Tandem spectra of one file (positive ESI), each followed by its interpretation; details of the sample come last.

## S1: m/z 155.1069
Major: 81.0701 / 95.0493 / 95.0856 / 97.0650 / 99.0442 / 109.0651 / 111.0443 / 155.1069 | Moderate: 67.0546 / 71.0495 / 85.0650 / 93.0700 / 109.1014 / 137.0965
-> The ion is C9H15O2+. Retention 1.6 min.
Annotated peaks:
m/z 67.0546 C5H7+ (C4H8O2 lost)
m/z 71.0495 C4H7O+ (C5H8O lost)
m/z 81.0701 C6H9+ (C3H6O2 lost)
m/z 85.0650 C5H9O+ (C4H6O lost)
m/z 93.0700 C7H9+ (C2H6O2 lost)
m/z 95.0493 C6H7O+ (C3H8O lost)
m/z 95.0856 C7H11+ (C2H4O2 lost)
m/z 97.0650 C6H9O+ (C3H6O lost)
m/z 99.0442 C5H7O2+ (C4H8 lost)
m/z 109.0651 C7H9O+ (C2H6O lost)
m/z 109.1014 C8H13+ (CH2O2 lost)
m/z 111.0443 C6H7O2+ (C3H8 lost)
m/z 137.0965 C9H13O+ (H2O lost)
m/z 155.1069 C9H15O2+ (precursor)

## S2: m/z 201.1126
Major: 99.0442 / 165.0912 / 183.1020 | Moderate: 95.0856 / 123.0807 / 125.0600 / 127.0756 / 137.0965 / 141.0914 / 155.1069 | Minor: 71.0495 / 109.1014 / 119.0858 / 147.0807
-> The ion is C10H17O4+. Retention 1.9 min.
Annotated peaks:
m/z 71.0495 C4H7O+
m/z 95.0856 C7H11+
m/z 99.0442 C5H7O2+
m/z 109.1014 C8H13+ (C2H4O4 lost)
m/z 119.0858 C9H11+ (CH6O4 lost)
m/z 123.0807 C8H11O+ (C2H6O3 lost)
m/z 125.0600 C7H9O2+ (C3H8O2 lost)
m/z 127.0756 C7H11O2+ (C3H6O2 lost)
m/z 137.0965 C9H13O+ (CH2O2 + H2O lost)
m/z 141.0914 C8H13O2+ (C2H4O2 lost)
m/z 147.0807 C10H11O+ (3 H2O lost)
m/z 155.1069 C9H15O2+ (CH2O2 lost)
m/z 165.0912 C10H13O2+ (2 H2O lost)
m/z 183.1020 C10H15O3+ (H2O lost)

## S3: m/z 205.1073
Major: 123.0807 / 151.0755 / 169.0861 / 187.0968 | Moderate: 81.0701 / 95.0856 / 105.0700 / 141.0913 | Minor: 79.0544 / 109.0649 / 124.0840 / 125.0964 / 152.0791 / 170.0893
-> Level 3: related to the [M+H]+ ion of Hydroxysebacic acid, O=C(O)CCCCCCC(O)CC(=O)O, with -CH2 (-14.0157 Da). (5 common, 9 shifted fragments) That gives C9H16O5 ([M+H]+). The link is tentative. Retention 1.8 min.
Annotated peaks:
m/z 79.0544 C6H7+
m/z 81.0701 C6H9+
m/z 95.0856 C7H11+
m/z 105.0700 C8H9+
m/z 109.0649 C7H9O+ (C2H8O4 lost)
m/z 123.0807 C8H11O+ (CH6O4 lost)
m/z 141.0913 C8H13O2+ (CH2O2 + H2O lost)
m/z 151.0755 C9H11O2+ (3 H2O lost)
m/z 169.0861 C9H13O3+ (2 H2O lost)
m/z 187.0968 C9H15O4+ (H2O lost)

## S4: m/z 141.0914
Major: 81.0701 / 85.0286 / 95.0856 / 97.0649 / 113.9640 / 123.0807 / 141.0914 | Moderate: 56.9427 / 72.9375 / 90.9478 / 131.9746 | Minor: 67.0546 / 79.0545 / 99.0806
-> The ion is C8H13O2+. Retention 1.5 min.
Annotated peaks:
m/z 67.0546 C5H7+ (C3H6O2 lost)
m/z 79.0545 C6H7+ (C2H6O2 lost)
m/z 81.0701 C6H9+ (C2H4O2 lost)
m/z 85.0286 C4H5O2+ (C4H8 lost)
m/z 95.0856 C7H11+ (CH2O2 lost)
m/z 97.0649 C6H9O+ (C2H4O lost)
m/z 99.0806 C6H11O+ (C2H2O lost)
m/z 123.0807 C8H11O+ (H2O lost)
m/z 141.0914 C8H13O2+ (precursor)

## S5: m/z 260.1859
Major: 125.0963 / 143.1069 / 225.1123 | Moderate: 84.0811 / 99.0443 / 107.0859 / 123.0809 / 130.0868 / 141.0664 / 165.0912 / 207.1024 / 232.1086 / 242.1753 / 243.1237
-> The ion is C13H26NO4+. Retention 1.9 min.
Annotated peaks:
m/z 84.0811 C5H10N+
m/z 99.0443 C5H7O2+
m/z 107.0859 C8H11+
m/z 123.0809 C8H11O+
m/z 125.0963 C8H13O+
m/z 130.0868 C6H12NO2+
m/z 143.1069 C8H15O2+
m/z 165.0912 C10H13O2+ (C3H13NO2 lost)
m/z 242.1753 C13H24NO3+ (H2O lost)

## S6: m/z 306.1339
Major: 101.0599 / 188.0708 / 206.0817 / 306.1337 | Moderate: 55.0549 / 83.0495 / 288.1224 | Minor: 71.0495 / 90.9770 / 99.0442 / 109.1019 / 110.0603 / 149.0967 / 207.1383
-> The ion is C16H20NO5+. Retention 1.8 min.
Annotated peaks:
m/z 55.0549 C4H7+
m/z 71.0495 C4H7O+
m/z 83.0495 C5H7O+
m/z 99.0442 C5H7O2+
m/z 101.0599 C5H9O2+
m/z 109.1019 C8H13+
m/z 110.0603 C6H8NO+
m/z 149.0967 C10H13O+
m/z 188.0708 C11H10NO2+
m/z 206.0817 C11H12NO3+
m/z 207.1383 C13H19O2+ (C3HNO3 lost)
m/z 288.1224 C16H18NO4+ (H2O lost)
m/z 306.1337 C16H20NO5+ (precursor)

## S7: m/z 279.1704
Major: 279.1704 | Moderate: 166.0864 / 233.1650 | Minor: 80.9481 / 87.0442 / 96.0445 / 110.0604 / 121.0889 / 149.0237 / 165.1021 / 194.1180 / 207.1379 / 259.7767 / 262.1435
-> Likely formula C15H22N2O3 ([M+H]+, ion C15H23N2O3+). Class: Carboxylic acids and derivatives. Retention 1.7 min.
Annotated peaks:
m/z 87.0442 C4H7O2+
m/z 96.0445 C5H6NO+
m/z 110.0604 C6H8NO+
m/z 121.0889 C8H11N+•
m/z 149.0237 C8H5O3+
m/z 165.1021 C9H13N2O+
m/z 166.0864 C9H12NO2+
m/z 194.1180 C11H16NO2+ (C4H7NO lost)
m/z 207.1379 C13H19O2+ (C2H4N2O lost)
m/z 233.1650 C14H21N2O+ (CH2O2 lost)
m/z 262.1435 C15H20NO3+ (NH3 lost)
m/z 279.1704 C15H23N2O3+ (precursor)

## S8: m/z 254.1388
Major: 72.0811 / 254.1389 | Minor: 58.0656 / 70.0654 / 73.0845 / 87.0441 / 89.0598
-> The ion is C13H20NO4+. Retention 1.6 min.
Annotated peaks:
m/z 58.0656 C3H8N+
m/z 70.0654 C4H8N+
m/z 72.0811 C4H10N+
m/z 87.0441 C4H7O2+
m/z 89.0598 C4H9O2+
m/z 254.1389 C13H20NO4+ (precursor)
Ranked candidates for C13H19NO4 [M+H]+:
4-[2-(dimethylamino)ethoxy]-3,5-dimethoxybenzaldehyde, COc1cc(C=O)cc(OC)c1OCCN(C)C (0.10)
something else (0.90)

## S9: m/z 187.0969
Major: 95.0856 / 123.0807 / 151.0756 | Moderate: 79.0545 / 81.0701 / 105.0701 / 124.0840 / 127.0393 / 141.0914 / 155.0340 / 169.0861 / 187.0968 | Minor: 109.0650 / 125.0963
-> The ion is C9H15O4+. Retention 1.8 min.
Annotated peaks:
m/z 79.0545 C6H7+
m/z 81.0701 C6H9+
m/z 95.0856 C7H11+ (C2H4O4 lost)
m/z 105.0701 C8H9+ (CH6O4 lost)
m/z 109.0650 C7H9O+ (C2H6O3 lost)
m/z 123.0807 C8H11O+ (CH2O2 + H2O lost)
m/z 125.0963 C8H13O+ (CH2O3 lost)
m/z 127.0393 C6H7O3+ (C3H8O lost)
m/z 141.0914 C8H13O2+ (CH2O2 lost)
m/z 151.0756 C9H11O2+ (2 H2O lost)
m/z 169.0861 C9H13O3+ (H2O lost)
m/z 187.0968 C9H15O4+ (precursor)

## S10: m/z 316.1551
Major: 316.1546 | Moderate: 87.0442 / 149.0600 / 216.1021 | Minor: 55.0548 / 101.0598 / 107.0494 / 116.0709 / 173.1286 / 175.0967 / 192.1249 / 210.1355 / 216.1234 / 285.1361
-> The ion is C18H22NO4+. Retention 1.7 min.
Annotated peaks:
m/z 55.0548 C4H7+
m/z 87.0442 C4H7O2+
m/z 101.0598 C5H9O2+
m/z 107.0494 C7H7O+
m/z 116.0709 C5H10NO2+
m/z 149.0600 C9H9O2+
m/z 175.0967 C8H15O4+
m/z 216.1021 C13H14NO2+
m/z 216.1234 C10H18NO4+
m/z 285.1361 C17H19NO3+•
m/z 316.1546 C18H22NO4+ (precursor)

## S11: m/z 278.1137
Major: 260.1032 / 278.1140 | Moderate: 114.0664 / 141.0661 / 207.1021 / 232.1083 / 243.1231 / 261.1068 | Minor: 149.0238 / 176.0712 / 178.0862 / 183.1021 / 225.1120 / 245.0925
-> The ion is C13H16N3O4+. Retention 1.9 min.
Annotated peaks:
m/z 114.0664 C4H8N3O+
m/z 141.0661 C6H9N2O2+
m/z 149.0238 C8H5O3+
m/z 176.0712 C10H10NO2+
m/z 178.0862 C10H12NO2+
m/z 183.1021 C10H15O3+ (C3HN3O lost)
m/z 207.1021 C12H15O3+ (CHN3O lost)
m/z 225.1120 C10H15N3O3+•
m/z 232.1083 C12H14N3O2+ (CH2O2 lost)
m/z 260.1032 C13H14N3O3+ (H2O lost)
m/z 278.1140 C13H16N3O4+ (precursor)

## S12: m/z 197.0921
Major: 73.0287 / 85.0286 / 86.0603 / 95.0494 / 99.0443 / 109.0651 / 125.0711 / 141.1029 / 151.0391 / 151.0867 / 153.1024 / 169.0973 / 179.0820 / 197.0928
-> The ion is C9H13N2O3+. Retention 1.8 min.
Annotated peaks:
m/z 73.0287 C3H5O2+
m/z 85.0286 C4H5O2+
m/z 86.0603 C4H8NO+
m/z 95.0494 C6H7O+
m/z 99.0443 C5H7O2+ (C4H6N2O lost)
m/z 109.0651 C7H9O+ (C2H4N2O2 lost)
m/z 125.0711 C6H9N2O+ (C3H4O2 lost)
m/z 141.1029 C7H13N2O+ (C2O2 lost)
m/z 151.0391 C8H7O3+ (CH6N2 lost)
m/z 151.0867 C8H11N2O+ (CH2O2 lost)
m/z 153.1024 C8H13N2O+ (CO2 lost)
m/z 169.0973 C8H13N2O2+ (CO lost)
m/z 179.0820 C9H11N2O2+ (H2O lost)
m/z 197.0928 C9H13N2O3+ (precursor)

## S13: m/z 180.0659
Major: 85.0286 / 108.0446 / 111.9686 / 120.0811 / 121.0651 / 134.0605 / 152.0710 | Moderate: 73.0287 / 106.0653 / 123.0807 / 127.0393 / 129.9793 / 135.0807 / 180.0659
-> The ion is C9H10NO3+. Retention 1.6 min.
Annotated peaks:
m/z 73.0287 C3H5O2+
m/z 85.0286 C4H5O2+ (C5H5NO lost)
m/z 106.0653 C7H8N+ (C2H2O3 lost)
m/z 108.0446 C6H6NO+ (C3H4O2 lost)
m/z 121.0651 C8H9O+ (CHNO2 lost)
m/z 127.0393 C6H7O3+ (C3H3N lost)
m/z 134.0605 C8H8NO+ (CH2O2 lost)
m/z 152.0710 C8H10NO2+ (CO lost)
m/z 180.0659 C9H10NO3+ (precursor)
Ranked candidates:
2-[2-formyl-5-(hydroxymethyl)pyrrol-1-yl]propanoic acid, CC(C(=O)O)n1c(C=O)ccc1CO as [M+H-H2O]+ (in silico) (0.09)
CC1C(=O)OCc2ccc(C=O)n21 as [M+H]+ (0.08)
something else (0.83)

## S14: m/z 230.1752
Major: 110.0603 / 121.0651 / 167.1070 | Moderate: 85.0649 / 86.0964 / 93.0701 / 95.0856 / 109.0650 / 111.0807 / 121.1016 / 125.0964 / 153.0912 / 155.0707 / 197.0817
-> The ion is C12H24NO3+. Retention 1.6 min.
Annotated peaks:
m/z 85.0649 C5H9O+
m/z 93.0701 C7H9+
m/z 95.0856 C7H11+
m/z 109.0650 C7H9O+
m/z 111.0807 C7H11O+
m/z 121.0651 C8H9O+
m/z 121.1016 C9H13+
m/z 125.0964 C8H13O+
m/z 153.0912 C9H13O2+ (C3H11NO lost)
m/z 167.1070 C10H15O2+ (C2H9NO lost)

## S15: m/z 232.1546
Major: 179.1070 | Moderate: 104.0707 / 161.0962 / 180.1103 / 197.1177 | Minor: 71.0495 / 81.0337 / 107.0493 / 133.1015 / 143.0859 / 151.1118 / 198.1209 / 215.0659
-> The ion is C11H22NO4+. Retention 1.9 min.
Annotated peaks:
m/z 71.0495 C4H7O+
m/z 81.0337 C5H5O+
m/z 107.0493 C7H7O+
m/z 161.0962 C11H13O+ (H9NO3 lost)
m/z 179.1070 C11H15O2+ (2 H2O + NH3 lost)
m/z 197.1177 C11H17O3+ (H2O + NH3 lost)

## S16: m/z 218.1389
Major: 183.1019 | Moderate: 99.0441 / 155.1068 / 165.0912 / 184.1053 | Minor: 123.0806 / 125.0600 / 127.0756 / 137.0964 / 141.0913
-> Likely formula C10H16O4 ([M+NH4]+, ion C10H20NO4+). Retention 1.8 min.
Annotated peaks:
m/z 99.0441 C5H7O2+
m/z 123.0806 C8H11O+ (C2H9NO3 lost)
m/z 127.0756 C7H11O2+ (C3H9NO2 lost)
m/z 137.0964 C9H13O+ (CH7NO3 lost)
m/z 141.0913 C8H13O2+ (C2H7NO2 lost)
m/z 155.1068 C9H15O2+ (CH5NO2 lost)
m/z 165.0912 C10H13O2+ (2 H2O + NH3 lost)
m/z 183.1019 C10H15O3+ (H2O + NH3 lost)
Ranked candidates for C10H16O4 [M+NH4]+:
6,9-dioxo-decanoic acid, CC(=O)CCC(=O)CCCCC(=O)O (0.18)
something else (0.82)

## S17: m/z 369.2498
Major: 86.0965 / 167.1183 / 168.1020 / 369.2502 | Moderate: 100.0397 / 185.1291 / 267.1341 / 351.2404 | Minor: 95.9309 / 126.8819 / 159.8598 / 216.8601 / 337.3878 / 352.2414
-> The ion is C18H33N4O4+. Class: Lactams. Retention 1.7 min.
Annotated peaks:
m/z 86.0965 C5H12N+
m/z 100.0397 C4H6NO2+
m/z 167.1183 C9H15N2O+
m/z 168.1020 C9H14NO2+
m/z 185.1291 C9H17N2O2+
m/z 267.1341 C13H19N2O4+
m/z 351.2404 C18H31N4O3+ (H2O lost)
m/z 369.2502 C18H33N4O4+ (precursor)

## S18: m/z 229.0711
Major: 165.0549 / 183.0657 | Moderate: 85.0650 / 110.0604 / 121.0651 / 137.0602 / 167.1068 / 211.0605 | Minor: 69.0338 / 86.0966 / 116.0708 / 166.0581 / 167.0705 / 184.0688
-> Likely formula C10H12O6 ([M+H]+, ion C10H13O6+). Retention 1.7 min.
Annotated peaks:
m/z 69.0338 C4H5O+
m/z 85.0650 C5H9O+
m/z 121.0651 C8H9O+
m/z 137.0602 C8H9O2+ (C2H4O4 lost)
m/z 165.0549 C9H9O3+ (CH2O2 + H2O lost)
m/z 167.0705 C9H11O3+ (CH2O3 lost)
m/z 183.0657 C9H11O4+ (CH2O2 lost)
m/z 211.0605 C10H11O5+ (H2O lost)
Ranked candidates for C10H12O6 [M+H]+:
CC1(C(=O)O)C=C(O)C(C)(C(=O)O)C=C1O (0.20)
O=C(O)C1CC2(C(=O)O)C=CC(O)C(C2)O1 (0.17)
something else (0.63)

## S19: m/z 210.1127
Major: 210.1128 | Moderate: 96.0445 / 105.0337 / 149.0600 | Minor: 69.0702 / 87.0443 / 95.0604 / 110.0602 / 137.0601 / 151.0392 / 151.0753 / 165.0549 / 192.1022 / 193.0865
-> The ion is C11H16NO3+. Retention 1.7 min.
Annotated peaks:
m/z 69.0702 C5H9+
m/z 87.0443 C4H7O2+
m/z 96.0445 C5H6NO+
m/z 105.0337 C7H5O+
m/z 110.0602 C6H8NO+
m/z 137.0601 C8H9O2+ (C3H7NO lost)
m/z 149.0600 C9H9O2+ (C2H7NO lost)
m/z 151.0392 C8H7O3+ (C3H9N lost)
m/z 151.0753 C9H11O2+ (C2H5NO lost)
m/z 165.0549 C9H9O3+ (C2H7N lost)
m/z 192.1022 C11H14NO2+ (H2O lost)
m/z 193.0865 C11H13O3+ (NH3 lost)
m/z 210.1128 C11H16NO3+ (precursor)

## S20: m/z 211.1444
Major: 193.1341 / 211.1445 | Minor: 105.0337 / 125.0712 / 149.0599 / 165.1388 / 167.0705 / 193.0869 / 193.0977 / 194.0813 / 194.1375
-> The ion is C11H19N2O2+. Retention 1.9 min.
Annotated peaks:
m/z 105.0337 C7H5O+
m/z 125.0712 C6H9N2O+ (C5H10O lost)
m/z 165.1388 C10H17N2+ (CH2O2 lost)
m/z 193.1341 C11H17N2O+ (H2O lost)
m/z 211.1445 C11H19N2O2+ (precursor)

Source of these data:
Organism: Homo sapiens
MS platform: Q Exactive
Study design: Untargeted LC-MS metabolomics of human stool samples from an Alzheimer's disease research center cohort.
Material: stool
Project: U19 Stanford ADRC Samples
